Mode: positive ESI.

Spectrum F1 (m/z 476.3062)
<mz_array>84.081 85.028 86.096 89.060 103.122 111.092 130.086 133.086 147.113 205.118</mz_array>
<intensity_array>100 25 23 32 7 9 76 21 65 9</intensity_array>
<annotation>"" "C4H5O2+" "" "C4H9O2+" "" "" "" "" "" ""</annotation>
Annotation: Ion formula C20H46NO11+; adduct and structure open. This ion alone may not settle the call. Retention 0.2 min.

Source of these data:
Organism: Homo sapiens
Acquired on: Q Exactive
Study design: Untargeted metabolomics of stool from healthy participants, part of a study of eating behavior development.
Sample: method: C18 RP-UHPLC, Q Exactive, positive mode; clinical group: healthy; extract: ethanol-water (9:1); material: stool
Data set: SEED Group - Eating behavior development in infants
Keywords: Metabolomics
